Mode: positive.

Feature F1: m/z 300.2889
top [above 50% of base peak]: [62.060 [C2H8NO+]]
mid [5-20%]: [57.070 [C4H9+], 71.086 [C5H11+], 95.085 [C7H11+], 283.262 [C18H35O2+ (loss of NH3)], 300.289 [C18H38NO2+ (precursor)]]
low [below 5%]: [55.055 [C4H7+], 63.064, 67.055 [C5H7+], 69.070 [C5H9+], 72.045, 81.070 [C6H9+], 83.086 [C6H11+], 85.101 [C6H13+], 90.055, 93.070, 97.101 [C7H13+], 109.101 [C8H13+], 111.117, 123.117 [C9H15+], 180.081, 181.089, 194.097, 195.105, 272.294, 282.278 [C18H36NO+ (loss of H2O)], 284.266]
Call: Level 2: Palmitoylethanolamide | C18H37NO2 | [M+H]+ | CCCCCCCCCCCCCCCC(=O)NCCO Chain, branch and double-bond positions are not determined. RT 5.6 min.

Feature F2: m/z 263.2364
top [above 50% of base peak]: [67.055 [C5H7+], 81.070 [C6H9+], 95.086 [C7H11+], 109.101 [C8H13+], 263.236 [C18H31O+ (precursor)]]
high [20-50%]: [83.086 [C6H11+], 93.071 [C7H9+], 121.101 [C9H13+], 123.117 [C9H15+], 245.226 [C18H29+ (loss of H2O)]]
mid [5-20%]: [55.055 [C4H7+], 57.070 [C4H9+], 69.070 [C5H9+], 71.086 [C5H11+], 79.054 [C6H7+], 85.066 [C5H9O+], 91.055 [C7H7+], 96.090, 97.066 [C6H9O+], 97.102 [C7H13+], 99.081 [C6H11O+], 105.071, 107.086 [C8H11+], 110.106, 119.086 [C9H11+], 133.101 [C10H13+], 135.119, 137.134, 147.117 [C11H15+], 149.133 [C11H17+], 151.150, 161.133 [C12H17+], 163.148 [C12H19+], 165.166, 175.151, 246.234]
Call: Composition C18H31O+; not identified further. Estimated probability 1.00. RT 5.6 min.

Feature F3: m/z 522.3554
top [above 50% of base peak]: [104.107 [C5H14NO+], 184.074 [C5H15NO4P+]]
mid [5-20%]: [86.096 [C5H12N+], 522.356 [C26H53NO7P+ (precursor)]]
low [below 5%]: [60.081, 88.039, 105.110, 125.000 [C2H6O4P+], 185.077, 339.289, 504.344, 506.360]
Call: LPC 18:1, C26H52NO7P, [M+H]+; lysophosphatidylcholine by its class-specific fragments. RT 5.6 min.

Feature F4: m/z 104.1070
top [above 50% of base peak]: [104.107 [C5H14NO+ (precursor)]]
mid [5-20%]: [59.061, 60.081 [C3H10N+ (loss of C2H4O)]]
low [below 5%]: [58.066 [C3H8N+ (loss of C2H6O)], 60.045 [C2H6NO+ (loss of C3H8)], 61.040, 62.929, 64.019, 64.928, 79.029, 85.077, 86.061, 87.045]
Call: Composition C5H14NO+; not identified further. Possibly formed in the source. Estimated probability 0.96. RT 5.6 min.

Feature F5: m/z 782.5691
top [above 50% of base peak]: [146.982 [C2H5NaO4P+]]
high [20-50%]: [86.096 [C5H12N+]]
mid [5-20%]: [57.070 [C4H9+], 81.070 [C6H9+], 83.086 [C6H11+], 95.086 [C7H11+], 184.074, 577.519, 599.500, 600.504, 723.493 [C39H73NaO8P+ (loss of C3H9N)], 782.566 [C42H82NNaO8P+ (precursor)]]
low [below 5%]: [55.055, 67.055, 69.070 [C5H9+], 71.073, 71.086 [C5H11+], 85.101, 87.100, 93.070, 97.101, 109.101 [C8H13+], 111.117, 121.101, 123.117, 135.117, 147.985, 164.992, 239.237, 265.252, 467.253, 578.522, 601.514, 724.496, 725.503]
Call: Lipid PC 34:1 (C42H82NO8P, [M+Na]+); chains and positions are not fixed. Estimated probability 0.93. RT 5.6 min.

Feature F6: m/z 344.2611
top [above 50% of base peak]: [344.262 [C19H38NO2S+ (precursor)]]
high [20-50%]: [240.268 [C16H34N+]]
mid [5-20%]: [55.055 [C4H7+], 57.070 [C4H9+], 67.055 [C5H7+], 69.070 [C5H9+], 76.022 [C2H6NS+], 81.070 [C6H9+], 83.086 [C6H11+], 87.026 [C4H7S+], 95.086 [C7H11+], 97.101 [C7H13+], 101.042 [C5H9S+], 109.101 [C8H13+], 123.118, 241.272, 255.214 [C16H31S+ (loss of C3H7NO2)], 298.256 [C18H36NS+ (loss of CH2O2)], 299.259, 327.235 [C19H35O2S+ (loss of NH3)]]
low [below 5%]: [55.018 [C3H3O+], 58.995 [C2H3S+], 71.086 [C5H11+], 79.055 [C6H7+], 85.102 [C6H13+], 86.990 [C3H3OS+], 88.040 [C3H6NO2+], 105.001 [C3H5O2S+], 111.117 [C8H15+], 115.059, 116.053 [C5H10NS+], 121.103, 137.133 [C10H17+], 145.032 [C6H9O2S+], 281.233, 328.238]
Call: Likely formula C19H37NO2S ([M+H]+, ion C19H38NO2S+). Class: Carboxylic acids and derivatives. Estimated probability 0.97. RT 5.7 min.
Chance of each structure for C19H37NO2S [M+H]+: CCCCCCCCCCCCCCCC1NC(C(=O)O)CS1 (in silico), p=21% | something else, p=79%

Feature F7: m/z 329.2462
top [above 50% of base peak]: [329.247 [C22H33O2+ (precursor)]]
high [20-50%]: [81.070 [C6H9+], 93.070 [C7H9+], 95.086 [C7H11+], 121.101 [C9H13+]]
mid [5-20%]: [57.070 [C4H9+], 67.055 [C5H7+], 69.070 [C5H9+], 79.054 [C6H7+], 90.055, 91.054 [C7H7+], 105.070 [C8H9+], 107.086 [C8H11+], 109.101 [C8H13+], 117.070 [C9H9+], 119.086 [C9H11+], 123.117 [C9H15+], 131.086 [C10H11+], 133.101 [C10H13+], 135.117 [C10H15+], 145.101 [C11H13+], 147.117 [C11H15+], 149.133 [C11H17+], 159.117 [C12H15+], 161.132 [C12H17+], 163.148 [C12H19+], 173.133 [C13H17+], 175.148 [C13H19+], 187.148 [C14H19+], 189.164 [C14H21+], 201.164 [C15H21+], 207.139 [C13H19O2+], 215.179 [C16H23+], 269.225 [C20H29+ (loss of C2H4O2)], 293.225 [C22H29+ (loss of 2 H2O)], 311.236 [C22H31O+ (loss of H2O)]]
Call: Composition C22H33O2+; not identified further. Estimated probability 1.00. RT 5.7 min.

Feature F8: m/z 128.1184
top [above 50% of base peak]: [70.065 [C4H8N+ (loss of C2H6N2)], 111.092 [C6H11N2+ (loss of NH3)]]
high [20-50%]: [59.061 [C2H7N2+ (loss of C4H7N)], 85.076 [C4H9N2+ (loss of C2H5N)]]
mid [5-20%]: [60.045, 83.060 [C4H7N2+ (loss of C2H7N)], 86.006, 112.095, 128.118 [C6H14N3+ (precursor)]]
low [below 5%]: [56.050, 58.066, 68.050, 71.069, 72.081, 82.065, 84.045, 84.056, 84.081, 85.040, 86.060, 86.071, 86.079, 86.097, 87.055, 87.092, 88.076, 94.065, 95.012, 100.087, 101.071, 110.071, 111.056, 111.968, 112.076, 112.088, 113.071]
Call: Composition C6H14N3+; not identified further. Estimated probability 1.00. RT 5.7 min.
Chance of each structure for C6H13N3 [M+H]+: 2-(2-methyl-4,5-dihydroimidazol-1-yl)ethanamine, CC1=NCCN1CCN, p=10% | something else, p=90%

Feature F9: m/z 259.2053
top [above 50% of base peak]: [175.148 [C13H19+ (loss of C5H8O)], 259.205 [C18H27O+ (precursor)]]
high [20-50%]: [69.070 [C5H9+], 71.049 [C4H7O+], 85.065 [C5H9O+], 119.086 [C9H11+], 123.117 [C9H15+], 133.101 [C10H13+], 135.080 [C9H11O+], 145.101 [C11H13+], 159.117 [C12H15+], 161.132 [C12H17+ (loss of C6H10O)], 201.164 [C15H21+ (loss of C3H6O)]]
mid [5-20%]: [55.055 [C4H7+], 81.070 [C6H9+], 83.086 [C6H11+], 93.070 [C7H9+], 95.085 [C7H11+], 97.065 [C6H9O+], 105.070 [C8H9+], 107.086 [C8H11+], 109.065 [C7H9O+], 109.101 [C8H13+], 111.081 [C7H11O+], 121.101 [C9H13+], 131.086 [C10H11+], 147.117 [C11H15+], 157.101 [C12H13+], 171.117 [C13H15+ (loss of C5H12O)], 173.133 [C13H17+ (loss of C5H10O)], 176.155 [C13H20+•], 185.133 [C14H17+ (loss of C4H10O)], 189.167, 202.168, 203.144 [C14H19O+ (loss of C4H8)], 241.195 [C18H25+ (loss of H2O)]]
Call: Composition C18H27O+; not identified further. Estimated probability 1.00. RT 5.7 min.

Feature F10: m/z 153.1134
top [above 50% of base peak]: [111.079, 112.087 [C5H10N3+ (loss of C2H3N)], 153.113 [C7H13N4+ (precursor)]]
high [20-50%]: [70.065 [C4H8N+ (loss of C3H5N3)], 95.060 [C5H7N2+ (loss of C2H6N2)], 110.071 [C5H8N3+ (loss of C2H5N)], 111.091 [C6H11N2+ (loss of CH2N2)], 136.087 [C7H10N3+ (loss of NH3)]]
mid [5-20%]: [68.050 [C4H6N+ (loss of C3H7N3)], 69.045 [C3H5N2+ (loss of C4H8N2)], 71.061 [C3H7N2+ (loss of C4H6N2)], 72.081 [C4H10N+ (loss of C3H3N3)], 72.937, 83.061 [C4H7N2+ (loss of C3H6N2)], 85.076 [C4H9N2+ (loss of C3H4N2)], 88.004, 89.002, 97.010, 97.076 [C5H9N2+ (loss of C2H4N2)], 98.007, 101.011, 109.076 [C6H9N2+ (loss of CH4N2)], 113.964, 114.103 [C5H12N3+ (loss of C2HN)], 124.087 [C6H10N3+ (loss of CH3N)], 126.103 [C6H12N3+ (loss of HCN)], 131.974]
low [below 5%]: [56.050 [C3H6N+ (loss of C4H7N3)], 59.061 [C2H7N2+ (loss of C5H6N2)], 84.081, 98.072, 99.006, 100.015, 113.091, 117.960, 135.970]
Call: Composition C7H13N4+; not identified further. Estimated probability 1.00. RT 5.7 min.

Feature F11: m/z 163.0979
top [above 50% of base peak]: [54.034 [C3H4N+], 81.045 [C4H5N2+ (loss of C4H6N2)], 82.053, 122.071 [C6H8N3+ (loss of C2H3N)], 163.098 [C8H11N4+ (precursor)]]
high [20-50%]: [113.964, 123.081, 136.087 [C7H10N3+ (loss of HCN)], 140.084]
mid [5-20%]: [56.050 [C3H6N+], 68.050 [C4H6N+ (loss of C4H5N3)], 72.937, 83.060 [C4H7N2+ (loss of C4H4N2)], 90.948, 95.060 [C5H7N2+ (loss of C3H4N2)], 97.076 [C5H9N2+ (loss of C3H2N2)], 98.071 [C4H8N3+ (loss of C4H3N)], 107.060 [C6H7N2+ (loss of C2H4N2)], 109.077, 110.071 [C5H8N3+ (loss of C3H3N)], 120.057, 121.064 [C6H7N3+•], 121.076 [C7H9N2+ (loss of CH2N2)], 123.068, 124.088, 131.975, 146.071 [C8H8N3+ (loss of NH3)], 148.089]
low [below 5%]: [70.066, 103.039, 105.046, 107.087, 108.057, 111.080, 125.096, 138.104]
Call: Composition C8H11N4+; not identified further. Estimated probability 1.00. RT 5.7 min.

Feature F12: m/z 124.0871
top [above 50% of base peak]: [82.053, 124.087 [C6H10N3+ (precursor)]]
high [20-50%]: [81.045 [C4H5N2+ (loss of C2H5N)], 83.060 [C4H7N2+ (loss of C2H3N)]]
mid [5-20%]: [56.050 [C3H6N+ (loss of C3H4N2)], 68.050 [C4H6N+ (loss of C2H4N2)], 80.050 [C5H6N+ (loss of CH4N2)], 83.056, 96.068, 97.076 [C5H9N2+ (loss of HCN)], 107.060 [C6H7N2+ (loss of NH3)]]
low [below 5%]: [54.034 [C3H4N+ (loss of C3H6N2)], 58.066, 59.061 [C2H7N2+ (loss of C4H3N)], 69.045, 70.065 [C4H8N+ (loss of C2H2N2)], 81.070, 84.044, 84.056, 84.064, 84.068, 84.081, 85.076 [C4H9N2+ (loss of C2HN)], 86.084, 95.060 [C5H7N2+ (loss of CH3N)], 96.081, 98.071, 108.064, 108.081, 109.076]
Call: Composition C6H10N3+; not identified further. Estimated probability 1.00. RT 5.7 min.

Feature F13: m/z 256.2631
top [above 50% of base peak]: [256.263 [C16H34NO+ (precursor)]]
mid [5-20%]: [88.076 [C4H10NO+], 102.091 [C5H12NO+]]
low [below 5%]: [55.055 [C4H7+], 57.070 [C4H9+], 69.070 [C5H9+], 71.086 [C5H11+], 74.060 [C3H8NO+], 81.070 [C6H9+], 83.086 [C6H11+], 85.101 [C6H13+], 89.079, 95.085 [C7H11+], 97.101 [C7H13+], 100.076 [C5H10NO+], 116.107 [C6H14NO+], 130.123 [C7H16NO+], 144.138 [C8H18NO+]]
Call: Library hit: Palmitamide; C16H33NO; [M+H]+; CCCCCCCCCCCCCCCC(N)=O. The spectrum does not place double bonds or branches. RT 5.7 min.

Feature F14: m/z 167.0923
top [above 50% of base peak]: [125.082 [C5H9N4+ (loss of C2H2O)]]
mid [5-20%]: [59.061 [C2H7N2+], 83.060 [C4H7N2+ (loss of C3H4N2O)], 109.076 [C6H9N2+ (loss of CH2N2O)], 111.092 [C6H11N2+ (loss of CN2O)], 124.087 [C6H10N3+ (loss of HNCO)], 126.086, 150.103, 167.092 [C7H11N4O+ (precursor)]]
low [below 5%]: [56.050, 58.066, 68.050, 70.065, 81.045, 82.065, 84.056, 84.081, 85.076, 86.060, 97.076, 98.071, 107.060, 110.072, 110.085, 112.087, 117.959, 122.071 [C6H8N3+ (loss of CH3NO)], 123.092, 126.066, 126.079, 126.103, 138.103, 148.087]
Call: Likely formula C7H10N4O ([M+H]+, ion C7H11N4O+). Estimated probability 0.95. RT 5.7 min.
Chance of each structure for C7H10N4O [M+H]+: CC(=O)Nc1nc(C)nc(C)n1 (in silico), p=6% | CC(=O)Nc1nnc(C)c(C)n1 (in silico), p=5% | N-[6-(methylamino)pyrimidin-4-yl]acetamide, CNc1cc(NC(C)=O)ncn1, p=4% | something else, p=85%

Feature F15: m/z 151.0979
top [above 50% of base peak]: [110.071 [C5H8N3+ (loss of C2H3N)], 111.079, 151.098 [C7H11N4+ (precursor)]]
high [20-50%]: [88.004, 97.010, 112.087 [C5H10N3+ (loss of C2HN)]]
mid [5-20%]: [67.029 [C3H3N2+ (loss of C4H8N2)], 68.050 [C4H6N+ (loss of C3H5N3)], 69.045 [C3H5N2+ (loss of C4H6N2)], 70.065 [C4H8N+ (loss of C3H3N3)], 82.065 [C5H8N+ (loss of C2H3N3)], 83.060 [C4H7N2+ (loss of C3H4N2)], 85.076 [C4H9N2+ (loss of C3H2N2)], 95.060 [C5H7N2+ (loss of C2H4N2)], 97.076 [C5H9N2+ (loss of C2H2N2)], 109.076 [C6H9N2+ (loss of CH2N2)], 111.091 [C6H11N2+ (loss of CN2)], 122.071 [C6H8N3+ (loss of CH3N)], 124.087 [C6H10N3+ (loss of HCN)], 134.071 [C7H8N3+ (loss of NH3)], 136.087]
low [below 5%]: [56.050, 58.066, 68.033, 84.056, 89.002, 91.054, 93.045, 98.007, 100.014, 108.056, 109.040, 109.065, 111.056, 115.964, 135.092]
Call: Composition C7H11N4+; not identified further. Estimated probability 0.99. RT 5.7 min.

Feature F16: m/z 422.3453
top [above 50% of base peak]: [73.029 [C3H5O2+], 89.060, 195.123 [C8H19O5+]]
high [20-50%]: [57.070 [C4H9+], 71.086 [C5H11+], 85.101 [C6H13+], 133.086]
mid [5-20%]: [85.029 [C4H5O2+], 107.072, 151.098, 177.115, 196.127, 223.118 [C9H19O6+], 251.050, 342.275, 377.326 [C21H45O5+ (loss of CH3NO)]]
low [below 5%]: [69.045, 69.071, 72.090, 74.032, 81.071, 83.086, 87.045, 90.064, 91.926, 95.086, 113.133, 130.077, 135.118, 149.025, 155.012, 205.108 [C9H17O5+], 341.269 [C20H37O4+ (loss of C2H11NO2)], 343.273, 378.334, 383.148]
Call: Likely formula C22H44O6 ([M+NH4]+, ion C22H48NO6+). Estimated probability 0.93. RT 5.8 min.
Chance of each structure for C22H44O6 [M+NH4]+: CCCCCCCCCCCCCOCCOCCOCCOCCOC=O (in silico), p=20% | something else, p=80%

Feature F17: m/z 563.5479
top [above 50% of base peak]: [282.279 [C18H36NO+]]
high [20-50%]: [69.070 [C5H9+], 81.070 [C6H9+], 83.086 [C6H11+], 95.086 [C7H11+], 97.101 [C7H13+], 111.117 [C8H15+], 121.101 [C9H13+], 135.117 [C10H15+], 247.242 [C18H31+], 265.252 [C18H33O+], 283.282]
mid [5-20%]: [55.055 [C4H7+], 57.070 [C4H9+], 67.055 [C5H7+], 71.086 [C5H11+], 85.101 [C6H13+], 86.060 [C4H8NO+], 93.070 [C7H9+], 97.065 [C6H9O+], 100.076 [C5H10NO+], 107.086 [C8H11+], 109.101 [C8H13+], 111.081 [C7H11O+], 114.092 [C6H12NO+], 123.118, 125.096 [C8H13O+], 125.133 [C9H17+], 128.107 [C7H14NO+], 139.112 [C9H15O+], 149.133 [C11H17+], 163.148 [C12H19+], 177.167, 191.180 [C14H23+], 248.246, 266.259]
Call: Composition C36H71N2O2+; not identified further. Estimated probability 1.00. RT 5.8 min.

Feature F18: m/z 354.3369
top [above 50% of base peak]: [69.070 [C5H9+], 81.070 [C6H9+], 83.086 [C6H11+], 95.086 [C7H11+], 97.101 [C7H13+], 109.101 [C8H13+], 319.299 [C22H39O+ (loss of H2O + NH3)]]
high [20-50%]: [55.055 [C4H7+], 57.070 [C4H9+], 67.055 [C5H7+], 71.086 [C5H11+], 111.117 [C8H15+], 121.101 [C9H13+], 123.117 [C9H15+], 135.117 [C10H15+], 175.148]
mid [5-20%]: [85.101 [C6H13+], 93.070 [C7H9+], 97.065 [C6H9O+], 98.104, 107.086 [C8H11+], 111.081 [C7H11O+], 119.086, 125.096 [C8H13O+], 125.133 [C9H17+], 133.101, 137.133 [C10H17+], 147.117, 149.133 [C11H17+], 161.133, 193.159 [C13H21O+], 212.201 [C13H26NO+], 301.288, 320.303, 336.325, 354.336 [C22H44NO2+ (precursor)]]
Call: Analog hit: FA 22:1 amide | [M+H]+ | delta +15.9949 | +O. That gives C22H43NO2 ([M+H]+). Reads as an extra oxygen (hydroxylated or oxidized form). The scaffold is a hypothesis. RT 5.8 min.

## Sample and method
Source: Mus musculus
Mass spectrometer: Q-Exactive
Preparation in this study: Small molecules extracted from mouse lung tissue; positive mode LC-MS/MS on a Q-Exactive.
Genotype: LDLR knockout
Latitude and longitude as deposited: 32.84 N, 117.26 W
Medium: high-fat diet
Material: lung tissue
Setting: On counter
Time: 4 weeks
Method: positive mode LC-MS/MS, Q-Exactive
Treatment: air control
Dataset: Mouse Lung Tissue Extract
Keywords: Mouse, Lung
